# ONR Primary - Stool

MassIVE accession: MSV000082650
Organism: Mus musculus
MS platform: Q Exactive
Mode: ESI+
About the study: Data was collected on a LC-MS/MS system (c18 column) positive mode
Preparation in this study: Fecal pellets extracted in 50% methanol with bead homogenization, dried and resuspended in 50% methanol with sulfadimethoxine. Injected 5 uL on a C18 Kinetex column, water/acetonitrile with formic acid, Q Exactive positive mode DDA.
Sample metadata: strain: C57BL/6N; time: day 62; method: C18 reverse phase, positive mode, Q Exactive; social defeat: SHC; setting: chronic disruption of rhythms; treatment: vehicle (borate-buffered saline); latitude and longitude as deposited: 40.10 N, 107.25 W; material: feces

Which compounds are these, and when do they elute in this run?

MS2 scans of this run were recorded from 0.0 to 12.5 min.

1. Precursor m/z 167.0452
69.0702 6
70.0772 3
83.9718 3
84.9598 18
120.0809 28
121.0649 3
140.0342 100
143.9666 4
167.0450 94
C7H7N2O3+; most likely C7H6N2O3 as [M+H]+. No structure assigned. Likely class: Pyridines and derivatives. Estimated probability 0.97. tR 0.7 min.
Fragment ions: 167.0450 = precursor; 140.0342 = C6H6NO3+ (HCN lost)

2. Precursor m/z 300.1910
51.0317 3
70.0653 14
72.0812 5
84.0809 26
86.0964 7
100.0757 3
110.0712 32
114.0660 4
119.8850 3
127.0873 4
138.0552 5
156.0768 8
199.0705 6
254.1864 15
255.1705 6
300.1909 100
Tentative composition C14H26N3O4+. Estimated probability 0.74. tR 0.5 min.
Fragment ions: 300.1909 = precursor; 255.1705 = C13H23N2O3+ (CH3NO lost); 254.1864 = C13H24N3O2+ (CH2O2 lost); 199.0705 = C8H11N2O4+; 156.0768 = C6H10N3O2+; 138.0552 = C7H8NO2+; 127.0873 = C6H11N2O+; 114.0660 = C4H8N3O+; 110.0712 = C5H8N3+; 100.0757 = C5H10NO+; 86.0964 = C5H12N+; 84.0809 = C5H10N+; 72.0812 = C4H10N+; 70.0653 = C4H8N+

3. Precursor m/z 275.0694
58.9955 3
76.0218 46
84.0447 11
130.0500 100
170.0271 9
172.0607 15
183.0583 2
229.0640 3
Composition C10H15N2O5S+; not identified further. Likely class: Carboxylic acids and derivatives. Estimated probability 0.99. tR 2.7 min.
Fragment ions: 172.0607 = C7H10NO4+; 170.0271 = C7H8NO2S+; 130.0500 = C5H8NO3+; 84.0447 = C4H6NO+; 76.0218 = C2H6NS+

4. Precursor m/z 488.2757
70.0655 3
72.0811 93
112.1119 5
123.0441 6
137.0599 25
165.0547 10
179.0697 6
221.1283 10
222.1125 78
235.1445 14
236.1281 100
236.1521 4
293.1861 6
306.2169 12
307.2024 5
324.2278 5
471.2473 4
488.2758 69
Composition C26H38N3O6+; not identified further. Estimated probability 0.98. tR 2.7 min.
Fragment ions: 488.2758 = precursor; 324.2278 = C17H30N3O3+; 307.2024 = C17H27N2O3+; 306.2169 = C17H28N3O2+; 293.1861 = C16H25N2O3+; 236.1281 = C13H18NO3+; 235.1445 = C13H19N2O2+; 222.1125 = C12H16NO3+; 221.1283 = C12H17N2O2+; 179.0697 = C10H11O3+; 165.0547 = C9H9O3+; 137.0599 = C8H9O2+; 123.0441 = C7H7O2+; 112.1119 = C7H14N+; 72.0811 = C4H10N+

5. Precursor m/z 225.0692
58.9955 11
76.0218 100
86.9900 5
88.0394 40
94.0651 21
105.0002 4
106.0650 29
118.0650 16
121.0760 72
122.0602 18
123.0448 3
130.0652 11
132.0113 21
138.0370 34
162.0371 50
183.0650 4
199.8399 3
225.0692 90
Best formula C10H12N2O2S as [M+H]+; not identified further. tR 0.8 min.
Fragment ions: 225.0692 = precursor; 162.0371 = C9H8NS+ (CH5NO2 lost); 138.0370 = C7H8NS+ (C3H5NO2 lost); 132.0113 = C4H6NO2S+ (C6H7N lost); 130.0652 = C9H8N+ (CH5NO2S lost); 122.0602 = C7H8NO+; 121.0760 = C7H9N2+; 118.0650 = C8H8N+; 106.0650 = C7H8N+; 94.0651 = C6H8N+; 88.0394 = C3H6NO2+; 86.9900 = C3H3OS+; 76.0218 = C2H6NS+; 58.9955 = C2H3S+

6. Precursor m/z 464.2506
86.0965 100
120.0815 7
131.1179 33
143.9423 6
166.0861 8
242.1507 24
Composition C22H34N5O6+; not identified further. Likely class: Polypeptides. Estimated probability 0.99. tR 2.7 min.
Fragment ions: 242.1507 = C11H20N3O3+; 166.0861 = C9H12NO2+; 131.1179 = C6H15N2O+; 120.0815 = C8H10N+; 86.0965 = C5H12N+

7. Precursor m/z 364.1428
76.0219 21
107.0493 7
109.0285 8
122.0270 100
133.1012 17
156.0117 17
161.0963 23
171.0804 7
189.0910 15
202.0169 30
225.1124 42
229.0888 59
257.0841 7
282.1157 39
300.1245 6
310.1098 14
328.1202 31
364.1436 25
C15H26NO7S+; most likely C15H25NO7S as [M+H]+. No structure assigned. Likely class: Carboxylic acids and derivatives. Estimated probability 0.95. tR 2.8 min.
Fragment ions: 364.1436 = precursor; 328.1202 = C15H22NO5S+ (2 H2O lost); 310.1098 = C15H20NO4S+ (3 H2O lost); 282.1157 = C14H20NO3S+ (CH6O4 lost); 257.0841 = C12H17O4S+; 229.0888 = C11H17O3S+; 225.1124 = C12H17O4+; 202.0169 = C7H8NO4S+; 189.0910 = C12H13O2+; 171.0804 = C12H11O+; 161.0963 = C11H13O+; 156.0117 = C6H6NO2S+; 133.1012 = C10H13+; 122.0270 = C3H8NO2S+; 109.0285 = C6H5O2+; 107.0493 = C7H7O+; 76.0219 = C2H6NS+

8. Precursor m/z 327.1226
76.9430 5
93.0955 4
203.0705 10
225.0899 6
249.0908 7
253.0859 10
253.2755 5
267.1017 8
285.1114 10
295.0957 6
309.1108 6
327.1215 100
Composition C19H19O5+; not identified further. Estimated probability 1.00. tR 3.1 min.
Fragment ions: 327.1215 = precursor; 295.0957 = C18H15O4+ (CH4O lost); 285.1114 = C17H17O4+ (C2H2O lost); 267.1017 = C17H15O3+ (C2H4O2 lost); 253.0859 = C16H13O3+ (C3H6O2 lost); 249.0908 = C17H13O2+ (C2H6O3 lost); 203.0705 = C12H11O3+

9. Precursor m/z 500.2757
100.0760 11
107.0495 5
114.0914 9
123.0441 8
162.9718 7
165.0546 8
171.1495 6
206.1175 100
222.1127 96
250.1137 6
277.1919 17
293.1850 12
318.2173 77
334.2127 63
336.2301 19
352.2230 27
C27H38N3O6+; most likely C27H37N3O6 as [M+H]+. No structure assigned. Likely class: Phenols. Estimated probability 0.99. tR 3.1 min.
Possible structures for C27H37N3O6 [M+H]+ (probability): CC(=O)NCCCCN(CCCNC(=O)CCc1ccc(O)cc1)C(=O)CCc1ccc(O)c(O)c1 (in silico): 0.08; CC(=O)NCCCCN(CCCNC(=O)CCc1ccc(O)c(O)c1)C(=O)CCc1ccc(O)cc1 (in silico): 0.06; none of these: 0.86
Fragment ions: 352.2230 = C18H30N3O4+; 336.2301 = C20H32O4+•; 334.2127 = C18H28N3O3+; 318.2173 = C18H28N3O2+; 293.1850 = C16H25N2O3+; 277.1919 = C16H25N2O2+; 222.1127 = C12H16NO3+; 206.1175 = C12H16NO2+; 171.1495 = C9H19N2O+; 165.0546 = C9H9O3+; 123.0441 = C7H7O2+; 114.0914 = C6H12NO+; 107.0495 = C7H7O+; 100.0760 = C5H10NO+

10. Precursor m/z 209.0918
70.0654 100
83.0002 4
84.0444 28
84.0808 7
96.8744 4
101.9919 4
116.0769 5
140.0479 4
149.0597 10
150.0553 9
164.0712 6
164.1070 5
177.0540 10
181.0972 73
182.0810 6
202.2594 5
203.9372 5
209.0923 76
Composition C10H13N2O3+; not identified further. Estimated probability 0.98. tR 0.5 min.
Possible structures (probability): 1,7-diazatricyclo[7.3.0.03,7]dodecane-2,6,8-trione, O=C1C2CCC(=O)N2C(=O)C2CCCN12 as [M+H]+: 0.24; Cyclo(Pro-Glu), O=C(O)CCC1NC(=O)C2CCCN2C1=O as [M+H-H2O]+: 0.06; PyroGlu-Pro, O=C1CCC(C(=O)N2CCCC2C(=O)O)N1 as [M+H-H2O]+: 0.03; none of these: 0.67
Fragment ions: 209.0923 = precursor; 182.0810 = C9H12NO3+ (HCN lost); 181.0972 = C9H13N2O2+ (CO lost); 164.0712 = C9H10NO2+ (CH3NO lost); 150.0553 = C8H8NO2+ (C2H5NO lost); 149.0597 = C9H9O2+ (CH4N2O lost); 84.0808 = C5H10N+; 84.0444 = C4H6NO+; 70.0654 = C4H8N+

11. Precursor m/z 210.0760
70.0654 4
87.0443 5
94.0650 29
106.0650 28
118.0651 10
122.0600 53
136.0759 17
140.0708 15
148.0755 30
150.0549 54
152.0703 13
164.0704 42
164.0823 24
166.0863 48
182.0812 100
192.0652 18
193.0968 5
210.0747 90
C10H12NO4+; most likely C10H11NO4 as [M+H]+. No structure assigned. Estimated probability 0.92. tR 0.4 min.
Fragment ions: 210.0747 = precursor; 192.0652 = C10H10NO3+ (H2O lost); 182.0812 = C9H12NO3+ (CO lost); 166.0863 = C9H12NO2+ (CO2 lost); 164.0704 = C9H10NO2+ (CH2O2 lost); 152.0703 = C8H10NO2+ (C2H2O2 lost); 150.0549 = C8H8NO2+ (C2H4O2 lost); 148.0755 = C9H10NO+ (CH2O3 lost); 140.0708 = C7H10NO2+ (C3H2O2 lost); 136.0759 = C8H10NO+ (C2H2O3 lost); 122.0600 = C7H8NO+ (C3H4O3 lost); 118.0651 = C8H8N+ (C2H4O4 lost); 106.0650 = C7H8N+; 94.0650 = C6H8N+; 87.0443 = C4H7O2+; 70.0654 = C4H8N+

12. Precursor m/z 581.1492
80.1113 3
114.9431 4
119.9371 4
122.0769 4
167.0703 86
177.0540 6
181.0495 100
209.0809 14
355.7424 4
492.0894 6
Level 4: C26H29O15+. tR 3.0 min.
Fragment ions: 209.0809 = C11H13O4+; 181.0495 = C9H9O4+; 177.0540 = C10H9O3+; 167.0703 = C9H11O3+

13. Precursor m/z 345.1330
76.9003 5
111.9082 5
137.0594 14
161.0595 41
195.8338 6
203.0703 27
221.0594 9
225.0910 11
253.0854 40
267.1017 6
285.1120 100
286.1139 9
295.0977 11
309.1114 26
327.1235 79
C19H21O6+; most likely C19H20O6 as [M+H]+. No structure assigned. Estimated probability 0.76. tR 3.7 min.
Fragment ions: 327.1235 = C19H19O5+ (H2O lost); 309.1114 = C19H17O4+ (2 H2O lost); 295.0977 = C18H15O4+ (CH6O2 lost); 285.1120 = C17H17O4+ (C2H4O2 lost); 267.1017 = C17H15O3+ (C2H6O3 lost); 253.0854 = C16H13O3+ (C3H8O3 lost); 225.0910 = C15H13O2+; 203.0703 = C12H11O3+; 161.0595 = C10H9O2+; 137.0594 = C8H9O2+

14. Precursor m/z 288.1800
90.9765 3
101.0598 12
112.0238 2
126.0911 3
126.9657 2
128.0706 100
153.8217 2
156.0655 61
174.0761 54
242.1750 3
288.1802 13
C14H26NO5+; most likely C14H25NO5 as [M+H]+. No structure assigned. Likely class: Carboxylic acids and derivatives. Estimated probability 0.90. tR 2.8 min.
Fragment ions: 288.1802 = precursor; 174.0761 = C7H12NO4+; 156.0655 = C7H10NO3+; 128.0706 = C6H10NO2+; 101.0598 = C5H9O2+

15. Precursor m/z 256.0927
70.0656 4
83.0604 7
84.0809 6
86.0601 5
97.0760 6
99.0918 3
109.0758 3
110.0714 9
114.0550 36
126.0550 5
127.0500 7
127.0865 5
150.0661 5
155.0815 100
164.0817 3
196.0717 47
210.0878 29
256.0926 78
C10H14N3O5+; most likely C10H13N3O5 as [M+H]+. No structure assigned. Estimated probability 0.82. tR 0.4 min.
Fragment ions: 256.0926 = precursor; 210.0878 = C9H12N3O3+ (CH2O2 lost); 196.0717 = C8H10N3O3+ (C2H4O2 lost); 155.0815 = C7H11N2O2+; 150.0661 = C7H8N3O+; 127.0865 = C6H11N2O+; 127.0500 = C5H7N2O2+; 126.0550 = C6H8NO2+; 114.0550 = C5H8NO2+; 110.0714 = C5H8N3+; 97.0760 = C5H9N2+; 86.0601 = C4H8NO+; 84.0809 = C5H10N+; 83.0604 = C4H7N2+; 70.0656 = C4H8N+

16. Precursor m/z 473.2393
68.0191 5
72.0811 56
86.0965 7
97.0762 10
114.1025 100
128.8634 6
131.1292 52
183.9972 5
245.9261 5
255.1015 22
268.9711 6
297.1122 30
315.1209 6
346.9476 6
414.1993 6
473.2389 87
C24H33N4O6+; most likely C24H32N4O6 as [M+H]+. No structure assigned. Estimated probability 0.91. tR 3.1 min.
Fragment ions: 473.2389 = precursor; 297.1122 = C18H17O4+; 255.1015 = C16H15O3+; 131.1292 = C5H15N4+; 114.1025 = C5H12N3+; 97.0762 = C5H9N2+; 86.0965 = C5H12N+; 72.0811 = C4H10N+

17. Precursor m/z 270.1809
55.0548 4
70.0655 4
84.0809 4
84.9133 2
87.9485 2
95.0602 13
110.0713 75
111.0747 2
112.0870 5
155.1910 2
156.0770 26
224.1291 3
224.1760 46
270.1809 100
C13H24N3O3+; most likely C13H23N3O3 as [M+H]+. No structure assigned. Estimated probability 0.79. tR 0.5 min.
Fragment ions: 270.1809 = precursor; 224.1760 = C12H22N3O+ (CH2O2 lost); 156.0770 = C6H10N3O2+; 112.0870 = C5H10N3+; 110.0713 = C5H8N3+; 95.0602 = C5H7N2+; 84.0809 = C5H10N+; 70.0655 = C4H8N+; 55.0548 = C4H7+

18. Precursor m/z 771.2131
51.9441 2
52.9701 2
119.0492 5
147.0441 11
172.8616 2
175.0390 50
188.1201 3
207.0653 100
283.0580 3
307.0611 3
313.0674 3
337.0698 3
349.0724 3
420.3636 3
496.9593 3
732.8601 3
Composition C37H39O18+; not identified further. Likely class: Flavonoids. Estimated probability 0.99. tR 3.1 min.
Fragment ions: 207.0653 = C11H11O4+; 175.0390 = C10H7O3+; 147.0441 = C9H7O2+; 119.0492 = C8H7O+
